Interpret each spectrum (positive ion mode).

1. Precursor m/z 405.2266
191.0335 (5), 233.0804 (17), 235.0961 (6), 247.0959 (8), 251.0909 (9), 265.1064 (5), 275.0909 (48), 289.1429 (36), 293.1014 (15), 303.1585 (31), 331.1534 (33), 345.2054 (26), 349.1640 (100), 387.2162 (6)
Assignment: Level 2: 3-[5-hydroxy-7-methoxy-2,3-dimethyl-6-(3-methylbut-2-enyl)-4-oxo-2,3-dihydrochromen-8-yl]hexanoic acid | C23H32O6 | [M+H]+ | CCCC(CC(=O)O)c1c(OC)c(CC=C(C)C)c(O)c2c1OC(C)C(C)C2=O. (Organoheterocyclic compounds > Benzopyrans). RT = 546 s.
Assigned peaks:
387.2162 C23H31O5+
349.1640 C19H25O6+ (*Cc1c(O)c2c(c(C(CCC)CC(=O)O)c1OC)OC(C)C(C)C2=O)
345.2054 C21H29O4+ (*C(CCC)c1c(OC)c(CC=C(C)C)c(O)c2c1OC(C)C(C)C2=O)
331.1534 C19H23O5+
303.1585 C18H23O4+
293.1014 C15H17O6+
289.1429 C17H21O4+ (*c1c(OC)c(CC=C(C)C)c(O)c2c1OC(C)C(C)C2=O)
275.0909 C15H15O5+
265.1064 C14H17O5+
251.0909 C13H15O5+
247.0959 C14H15O4+
235.0961 C13H15O4+
233.0804 C13H13O4+
191.0335 C10H7O4+

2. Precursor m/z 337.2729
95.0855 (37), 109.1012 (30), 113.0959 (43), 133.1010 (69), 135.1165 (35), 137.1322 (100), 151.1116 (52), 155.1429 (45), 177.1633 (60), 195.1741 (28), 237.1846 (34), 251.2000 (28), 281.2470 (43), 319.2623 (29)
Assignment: The ion is C21H37O3+. RT = 581 s.
Assigned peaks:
319.2623 C21H35O2+
281.2470 C18H33O2+
251.2000 C16H27O2+
237.1846 C15H25O2+
195.1741 C13H23O+
177.1633 C13H21+
155.1429 C10H19O+
151.1116 C10H15O+
137.1322 C10H17+
135.1165 C10H15+
133.1010 C10H13+
113.0959 C7H13O+
109.1012 C8H13+
95.0855 C7H11+

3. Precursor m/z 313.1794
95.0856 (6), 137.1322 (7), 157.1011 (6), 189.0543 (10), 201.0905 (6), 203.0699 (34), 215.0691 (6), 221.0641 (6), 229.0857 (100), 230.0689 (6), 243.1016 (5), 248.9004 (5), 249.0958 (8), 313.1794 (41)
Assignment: C20H25O3+; most likely C20H24O3 as [M+H]+. No structure assigned. RT = 557 s.
Assigned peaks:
313.1794 C20H25O3+ precursor
243.1016 C15H15O3+
229.0857 C14H13O3+
215.0691 C13H11O3+
203.0699 C12H11O3+
201.0905 C13H13O2+
189.0543 C11H9O3+
157.1011 C12H13+
137.1322 C10H17+
95.0856 C7H11+
Candidates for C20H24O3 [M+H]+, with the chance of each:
0.27 CC(C)=CCCC1(C)c2c(c3c(C)cccc3oc2=O)OC1C
0.03 C=CC1(C)CC(CC(C)C)Oc2c1c(=O)oc1cccc(C)c21 (in silico)
0.70 other

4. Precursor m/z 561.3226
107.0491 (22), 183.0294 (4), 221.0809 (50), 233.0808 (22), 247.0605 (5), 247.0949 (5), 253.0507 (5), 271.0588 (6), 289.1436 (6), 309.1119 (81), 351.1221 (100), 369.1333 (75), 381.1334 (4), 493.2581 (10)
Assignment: C35H45O6+; most likely C35H44O6 as [M+H]+. No structure assigned. Class: Phenylpropanoic acids. RT = 582 s.
Assigned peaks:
493.2581 C30H37O6+
381.1334 C22H21O6+
369.1333 C21H21O6+
351.1221 C21H19O5+
309.1119 C19H17O4+
289.1436 C17H21O4+
271.0588 C15H11O5+
247.0605 C13H11O5+
233.0808 C13H13O4+
221.0809 C12H13O4+
183.0294 C8H7O5+
107.0491 C7H7O+
Candidates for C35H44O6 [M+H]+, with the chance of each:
0.29 Brasiliensophyllic acid b, C=C(C)C1CC(CC2(CC=C(C)C)C(=O)C3=C(OC(C)C(C)C3=O)C(C(CC(=O)O)c3ccccc3)=C2O)C1(C)C
0.22 C=C(C)C(CC=C(C)C)CC1(CC=C(C)C)C(=O)C(C(CC(=O)O)c2ccccc2)=C(O)C2=C1OC(C)C(C)C2=O
0.49 other

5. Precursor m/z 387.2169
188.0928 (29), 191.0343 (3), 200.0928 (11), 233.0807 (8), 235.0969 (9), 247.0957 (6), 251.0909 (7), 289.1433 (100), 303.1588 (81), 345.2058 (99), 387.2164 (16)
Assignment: The ion is C23H31O5+. Class: Benzopyrans. RT = 548 s.
Assigned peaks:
387.2164 C23H31O5+ precursor
345.2058 C21H29O4+
303.1588 C18H23O4+
289.1433 C17H21O4+
251.0909 C13H15O5+
247.0957 C14H15O4+
235.0969 C13H15O4+
233.0807 C13H13O4+
Candidates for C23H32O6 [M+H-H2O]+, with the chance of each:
0.30 CCCC(CC(=O)O)c1c(OC)c(CC=C(C)C)c(O)c2c1OC(C)C(C)C2=O
0.70 other

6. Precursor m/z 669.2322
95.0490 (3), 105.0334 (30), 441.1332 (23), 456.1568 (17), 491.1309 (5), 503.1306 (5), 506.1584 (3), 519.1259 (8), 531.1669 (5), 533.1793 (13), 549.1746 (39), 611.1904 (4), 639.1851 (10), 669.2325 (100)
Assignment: Not annotated. RT = 554 s

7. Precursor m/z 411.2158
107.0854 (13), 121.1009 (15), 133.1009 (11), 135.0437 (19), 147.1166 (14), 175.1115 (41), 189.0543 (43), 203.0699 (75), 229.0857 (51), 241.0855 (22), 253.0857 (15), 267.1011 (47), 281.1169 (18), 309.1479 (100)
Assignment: Tentative composition C25H31O5+. RT = 562 s.
Assigned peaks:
309.1479 C20H21O3+
281.1169 C18H17O3+
267.1011 C17H15O3+
253.0857 C16H13O3+
241.0855 C15H13O3+
229.0857 C14H13O3+
203.0699 C12H11O3+
189.0543 C11H9O3+
175.1115 C12H15O+
147.1166 C11H15+
135.0437 C8H7O2+
133.1009 C10H13+
121.1009 C9H13+
107.0854 C8H11+

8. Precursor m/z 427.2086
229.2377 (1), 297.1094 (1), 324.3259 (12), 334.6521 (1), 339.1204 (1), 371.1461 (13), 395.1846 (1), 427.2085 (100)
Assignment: C23H32NaO6+; most likely C23H32O6 as [M+Na]+. No structure assigned. RT = 565 s.
Assigned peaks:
427.2085 C23H32NaO6+ precursor
371.1461 C19H24NaO6+
339.1204 C18H20NaO5+
297.1094 C16H18NaO4+

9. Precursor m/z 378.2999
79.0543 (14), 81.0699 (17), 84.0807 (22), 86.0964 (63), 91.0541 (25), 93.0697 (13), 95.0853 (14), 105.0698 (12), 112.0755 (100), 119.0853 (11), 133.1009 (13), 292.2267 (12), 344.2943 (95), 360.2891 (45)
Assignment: The ion is C23H40NO3+. Class: Piperidines. RT = 544 s.
Assigned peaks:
360.2891 C23H38NO2+
292.2267 C18H30NO2+
133.1009 C10H13+
119.0853 C9H11+
112.0755 C6H10NO+
105.0698 C8H9+
95.0853 C7H11+
93.0697 C7H9+
91.0541 C7H7+
86.0964 C5H12N+
84.0807 C5H10N+
81.0699 C6H9+
79.0543 C6H7+

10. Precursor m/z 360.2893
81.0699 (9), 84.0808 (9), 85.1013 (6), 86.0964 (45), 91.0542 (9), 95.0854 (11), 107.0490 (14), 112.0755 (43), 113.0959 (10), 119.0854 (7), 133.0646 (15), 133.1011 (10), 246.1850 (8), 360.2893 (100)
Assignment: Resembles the [M+H-H2O]+ spectrum of FA 20:3;O2 amide of piperidine (m/z 388.3210); the precursor differs by -C2H4. 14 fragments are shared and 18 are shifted. That gives C23H38NO2+. Treat the relationship as a lead only. RT = 549 s.
Assigned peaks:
360.2893 C23H38NO2+ precursor
133.1011 C10H13+
133.0646 C9H9O+
119.0854 C9H11+
113.0959 C7H13O+
112.0755 C6H10NO+
107.0490 C7H7O+
95.0854 C7H11+
91.0542 C7H7+
86.0964 C5H12N+
84.0808 C5H10N+
81.0699 C6H9+

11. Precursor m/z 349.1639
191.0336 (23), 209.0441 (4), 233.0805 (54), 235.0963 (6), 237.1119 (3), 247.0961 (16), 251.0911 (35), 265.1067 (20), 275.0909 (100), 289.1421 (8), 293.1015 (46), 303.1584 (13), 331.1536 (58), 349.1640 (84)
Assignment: The ion is C19H25O6+. RT = 547 s.
Assigned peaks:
349.1640 C19H25O6+ precursor
331.1536 C19H23O5+
303.1584 C18H23O4+
293.1015 C15H17O6+
289.1421 C17H21O4+
275.0909 C15H15O5+
265.1067 C14H17O5+
251.0911 C13H15O5+
247.0961 C14H15O4+
235.0963 C13H15O4+
233.0805 C13H13O4+
191.0336 C10H7O4+

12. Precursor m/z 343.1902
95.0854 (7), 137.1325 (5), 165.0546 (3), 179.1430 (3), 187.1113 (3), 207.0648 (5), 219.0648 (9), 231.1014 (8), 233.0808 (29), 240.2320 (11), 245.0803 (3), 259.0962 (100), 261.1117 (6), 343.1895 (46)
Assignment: C21H27O4+; most likely C21H26O4 as [M+H]+. No structure assigned. RT = 560 s.
Assigned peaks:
343.1895 C21H27O4+ precursor
261.1117 C15H17O4+
259.0962 C15H15O4+
233.0808 C13H13O4+
231.1014 C14H15O3+
219.0648 C12H11O4+
207.0648 C11H11O4+
137.1325 C10H17+
95.0854 C7H11+
Candidates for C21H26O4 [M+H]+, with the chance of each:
0.18 COc1cc(C)c2c3c(c(=O)oc2c1)C(C)(CCC=C(C)C)C(C)O3 (in silico)
0.03 C=CC(C)(CCC=C(C)C)c1c(OC)cc(OC)c2ccc(=O)oc12 (in silico)
0.79 other

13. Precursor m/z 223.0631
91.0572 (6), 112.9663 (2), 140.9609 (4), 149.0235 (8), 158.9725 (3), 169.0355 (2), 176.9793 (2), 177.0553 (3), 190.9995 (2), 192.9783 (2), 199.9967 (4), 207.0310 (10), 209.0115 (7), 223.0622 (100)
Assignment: Unknown. RT = 562 s

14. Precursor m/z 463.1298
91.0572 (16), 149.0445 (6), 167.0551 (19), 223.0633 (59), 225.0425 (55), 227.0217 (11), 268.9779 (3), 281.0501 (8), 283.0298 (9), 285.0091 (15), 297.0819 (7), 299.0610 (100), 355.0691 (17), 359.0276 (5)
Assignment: The ion is C23H22F3N2O3S+. RT = 561 s.
Assigned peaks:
355.0691 C19H10F3N2O2+
299.0610 C16H13NO3S+•
297.0819 C20H10FN2+
91.0572 C4H11S+

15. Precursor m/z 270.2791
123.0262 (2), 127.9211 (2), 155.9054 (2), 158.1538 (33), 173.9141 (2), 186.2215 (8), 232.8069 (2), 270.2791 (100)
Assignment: The ion is C17H36NO+. RT = 578 s.
Assigned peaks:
270.2791 C17H36NO+ precursor
186.2215 C12H28N+
158.1538 C9H20NO+

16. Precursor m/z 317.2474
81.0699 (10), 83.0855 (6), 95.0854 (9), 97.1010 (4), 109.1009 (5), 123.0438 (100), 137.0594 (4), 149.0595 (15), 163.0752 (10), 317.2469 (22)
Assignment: The ion is C21H33O2+. RT = 572 s.
Assigned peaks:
317.2469 C21H33O2+ precursor
163.0752 C10H11O2+
149.0595 C9H9O2+
137.0594 C8H9O2+
123.0438 C7H7O2+
109.1009 C8H13+
97.1010 C7H13+
95.0854 C7H11+
83.0855 C6H11+
81.0699 C6H9+

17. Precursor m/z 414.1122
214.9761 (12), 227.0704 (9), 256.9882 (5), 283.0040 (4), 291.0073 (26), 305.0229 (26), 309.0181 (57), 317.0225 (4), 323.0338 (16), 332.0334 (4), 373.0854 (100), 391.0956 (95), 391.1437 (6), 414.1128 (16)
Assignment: No annotation. RT = 543 s

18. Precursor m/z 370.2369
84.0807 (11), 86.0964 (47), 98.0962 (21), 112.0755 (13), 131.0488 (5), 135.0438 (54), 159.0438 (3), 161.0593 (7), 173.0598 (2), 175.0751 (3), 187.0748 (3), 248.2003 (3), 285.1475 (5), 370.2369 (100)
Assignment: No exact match. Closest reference: piperettine, O=C(CCCCC=Cc1ccc2c(c1)OCO2)N1CCCCC1 ([M+H]+ 316.1907), shifted by +54.0470 (+C4H6). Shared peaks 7, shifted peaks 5. That gives C23H31NO3 ([M+H]+). Treat the relationship as a lead only. RT = 544 s.
Assigned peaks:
370.2369 C23H32NO3+ precursor
285.1475 C18H21O3+
248.2003 C16H26NO+
187.0748 C12H11O2+
135.0438 C8H7O2+
112.0755 C6H10NO+
98.0962 C6H12N+
86.0964 C5H12N+
84.0807 C5H10N+

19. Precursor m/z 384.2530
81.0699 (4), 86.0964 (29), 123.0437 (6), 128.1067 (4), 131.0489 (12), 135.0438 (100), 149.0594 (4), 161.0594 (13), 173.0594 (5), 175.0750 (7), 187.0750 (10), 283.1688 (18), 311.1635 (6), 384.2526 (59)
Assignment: [M+H]+, C24H33NO3, CC(C)CNC(=O)C=CC=CCCCCCCC=Cc1ccc2c(c1)OCO2, guineensine [level 2] Branching and double-bond position are not determined by this spectrum. Compound class: Organoheterocyclic compounds / Benzodioxoles. RT = 558 s.
Assigned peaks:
384.2526 C24H34NO3+ precursor
311.1635 C20H23O3+
283.1688 C19H23O2+
187.0750 C12H11O2+
175.0750 C11H11O2+
173.0594 C11H9O2+
161.0594 C10H9O2+
149.0594 C9H9O2+
135.0438 C8H7O2+
131.0489 C9H7O+
128.1067 C7H14NO+
123.0437 C7H7O2+
86.0964 C5H12N+
81.0699 C6H9+

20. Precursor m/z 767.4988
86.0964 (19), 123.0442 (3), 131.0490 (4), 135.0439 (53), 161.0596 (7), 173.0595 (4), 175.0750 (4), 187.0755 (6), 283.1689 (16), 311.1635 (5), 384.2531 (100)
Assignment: The ion is C48H67N2O6+. Class: Benzodioxoles. RT = 555 s.
Assigned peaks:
384.2531 C24H34NO3+
311.1635 C20H23O3+
283.1689 C19H23O2+
187.0755 C12H11O2+
175.0750 C11H11O2+
173.0595 C11H9O2+
161.0596 C10H9O2+
135.0439 C8H7O2+
86.0964 C5H12N+

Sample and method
Instrument: Q Exactive
Treatment: post-column water (control)
Material: NIH natural product standard mixture
Project: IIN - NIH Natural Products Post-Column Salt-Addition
